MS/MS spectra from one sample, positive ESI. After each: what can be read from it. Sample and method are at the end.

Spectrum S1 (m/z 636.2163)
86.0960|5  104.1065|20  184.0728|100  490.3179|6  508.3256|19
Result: C34H28F2N7O4+ fits the precursor and fragments; [M+H]+ of C34H27F2N7O4. Structure not assigned. RT 461 s.
Peaks:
- 86.0960: C5H12N+
- 104.1065: C5H14NO+

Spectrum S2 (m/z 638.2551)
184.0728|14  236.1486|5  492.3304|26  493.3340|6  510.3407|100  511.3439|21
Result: No annotation. RT 464 s.

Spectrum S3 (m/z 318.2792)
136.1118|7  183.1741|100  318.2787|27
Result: Composition C21H36NO+; not identified further. Class: Benzene and substituted derivatives. Confidence 0.99. RT 471 s.
Peaks:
- 136.1118: C9H14N+
- 183.1741: C12H23O+
- 318.2787: precursor

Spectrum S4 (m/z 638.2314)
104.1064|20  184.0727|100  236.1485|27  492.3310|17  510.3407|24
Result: No annotation. RT 477 s.

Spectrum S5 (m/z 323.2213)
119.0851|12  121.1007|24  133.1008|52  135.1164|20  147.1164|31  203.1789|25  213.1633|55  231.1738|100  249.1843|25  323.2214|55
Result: Composition C19H31O4+; not identified further. Confidence 1.00. RT 484 s.
Peaks:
- 119.0851: C9H11+
- 121.1007: C9H13+
- 133.1008: C10H13+
- 135.1164: C10H15+
- 147.1164: C11H15+
- 203.1789: C15H23+
- 213.1633: C16H21+
- 231.1738: C16H23O+
- 249.1843: C16H25O2+
- 323.2214: precursor

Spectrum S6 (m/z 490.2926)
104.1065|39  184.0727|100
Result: lysophosphatidylcholine; LPC 16:3; C24H44NO7P; [M+H]+. RT 486 s.
Peaks:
- 104.1065: C5H14NO+
- 184.0727: C5H15NO4P+

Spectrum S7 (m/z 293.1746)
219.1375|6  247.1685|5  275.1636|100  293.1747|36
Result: Likely formula C17H24O4 ([M+H]+, ion C17H25O4+). Confidence 0.86. RT 491 s.
Peaks:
- 219.1375: C14H19O2+
- 247.1685: C16H23O2+
- 275.1636: C17H23O3+
- 293.1747: precursor

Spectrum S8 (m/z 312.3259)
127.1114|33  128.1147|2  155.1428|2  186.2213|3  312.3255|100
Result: Composition C20H42NO+; not identified further. Confidence 1.00. RT 493 s.
Peaks:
- 127.1114: C8H15O+
- 155.1428: C10H19O+
- 186.2213: C12H28N+
- 312.3255: precursor

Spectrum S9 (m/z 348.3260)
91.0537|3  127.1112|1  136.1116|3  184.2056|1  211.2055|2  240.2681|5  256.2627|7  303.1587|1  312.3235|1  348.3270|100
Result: Composition C23H42NO+; not identified further. Class: Benzene and substituted derivatives. Confidence 1.00. RT 495 s.
Peaks:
- 91.0537: C7H7+
- 127.1112: C8H15O+
- 136.1116: C9H14N+
- 184.2056: C12H26N+
- 211.2055: C14H27O+
- 240.2681: C16H34N+
- 256.2627: C16H34NO+
- 348.3270: precursor

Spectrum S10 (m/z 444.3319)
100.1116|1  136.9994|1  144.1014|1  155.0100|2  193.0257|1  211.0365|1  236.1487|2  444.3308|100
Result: lyso-DGTS or lyso-DGTA betaine lipid; LDGTS 14:1; C24H45NO6; [M+H]+. RT 504 s.
Peaks:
- 100.1116: C6H14N+
- 144.1014: C7H14NO2+
- 236.1487: C10H22NO5+
- 444.3308: precursor

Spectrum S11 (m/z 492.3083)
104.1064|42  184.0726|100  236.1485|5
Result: lysophosphatidylcholine; LPC 16:2; C24H46NO7P; [M+H]+. RT 507 s.
Peaks:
- 104.1064: C5H14NO+
- 184.0726: C5H15NO4P+

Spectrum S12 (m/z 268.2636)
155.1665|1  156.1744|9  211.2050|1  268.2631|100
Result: Composition C17H34NO+; not identified further. Confidence 1.00. RT 511 s.
Peaks:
- 156.1744: C10H22N+
- 211.2050: C14H27O+
- 268.2631: precursor

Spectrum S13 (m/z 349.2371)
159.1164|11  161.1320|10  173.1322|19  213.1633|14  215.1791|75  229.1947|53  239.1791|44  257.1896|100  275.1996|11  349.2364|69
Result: Composition C21H33O4+; not identified further. Confidence 1.00. RT 523 s.
Peaks:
- 159.1164: C12H15+
- 161.1320: C12H17+
- 173.1322: C13H17+
- 213.1633: C16H21+
- 215.1791: C16H23+
- 229.1947: C17H25+
- 239.1791: C18H23+
- 257.1896: C18H25O+
- 275.1996: C18H27O2+
- 349.2364: precursor

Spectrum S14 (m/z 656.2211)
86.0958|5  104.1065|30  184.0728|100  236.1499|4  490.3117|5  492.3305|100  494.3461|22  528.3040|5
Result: Not annotated. RT 526 s.

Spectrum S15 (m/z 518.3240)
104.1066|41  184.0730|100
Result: lysophosphatidylcholine; LPC 18:3; C26H48NO7P; [M+H]+. RT 528 s.
Peaks:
- 104.1066: C5H14NO+
- 184.0730: C5H15NO4P+

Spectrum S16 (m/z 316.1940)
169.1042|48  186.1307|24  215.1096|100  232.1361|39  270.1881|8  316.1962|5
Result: Likely formula C16H29NO3S ([M+H]+, ion C16H30NO3S+). Confidence 0.94. RT 531 s.
Peaks:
- 169.1042: C10H17S+
- 186.1307: C10H20NS+
- 215.1096: C11H19O2S+
- 232.1361: C11H22NO2S+
- 270.1881: C15H28NOS+
- 316.1962: precursor

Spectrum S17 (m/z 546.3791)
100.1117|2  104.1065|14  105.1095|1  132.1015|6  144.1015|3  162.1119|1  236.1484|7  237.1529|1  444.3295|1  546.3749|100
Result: lyso-DGTS or lyso-DGTA betaine lipid; LDGTS 22:6; C32H51NO6; [M+H]+. RT 535 s.
Peaks:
- 100.1117: C6H14N+
- 132.1015: C6H14NO2+
- 144.1015: C7H14NO2+
- 162.1119: C7H16NO3+
- 236.1484: C10H22NO5+
- 444.3295: C24H46NO6+
- 546.3749: precursor

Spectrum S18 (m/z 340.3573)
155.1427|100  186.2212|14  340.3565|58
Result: Composition C22H46NO+; not identified further. Confidence 1.00. RT 538 s.
Peaks:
- 155.1427: C10H19O+
- 186.2212: C12H28N+
- 340.3565: precursor

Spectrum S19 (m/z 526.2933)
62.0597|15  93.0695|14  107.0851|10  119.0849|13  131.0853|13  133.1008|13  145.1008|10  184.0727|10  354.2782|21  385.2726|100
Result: Composition C27H45NO7P+; not identified further. Class: Glycerophospholipids. Confidence 0.99. RT 541 s.
Peaks:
- 62.0597: C2H8NO+
- 93.0695: C7H9+
- 107.0851: C8H11+
- 119.0849: C9H11+
- 131.0853: C10H11+
- 133.1008: C10H13+
- 145.1008: C11H13+
- 184.0727: C5H15NO4P+
- 354.2782: C24H36NO+
- 385.2726: C25H37O3+

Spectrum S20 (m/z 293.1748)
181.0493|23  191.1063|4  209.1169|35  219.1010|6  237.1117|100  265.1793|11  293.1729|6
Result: Likely formula C17H24O4 ([M+H]+, ion C17H25O4+). Confidence 0.82. RT 542 s.
Peaks:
- 181.0493: C9H9O4+
- 191.1063: C12H15O2+
- 209.1169: C12H17O3+
- 219.1010: C13H15O3+
- 237.1117: C13H17O4+
- 265.1793: C16H25O3+
- 293.1729: precursor

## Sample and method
Source given for the study: environmental samples
Mass spectrometer: LTQ Orbitrap Elite
Study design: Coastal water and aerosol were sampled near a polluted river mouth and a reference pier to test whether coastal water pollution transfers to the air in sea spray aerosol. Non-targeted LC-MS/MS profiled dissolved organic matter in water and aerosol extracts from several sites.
Sample: site: Imperial Beach; material: seawater or river water; latitude and longitude as deposited: 32.58 N, 117.13 W; method: LC-MS/MS positive mode, LTQ Orbitrap Elite; setting: surf zone; extract: PPL solid-phase extraction
Data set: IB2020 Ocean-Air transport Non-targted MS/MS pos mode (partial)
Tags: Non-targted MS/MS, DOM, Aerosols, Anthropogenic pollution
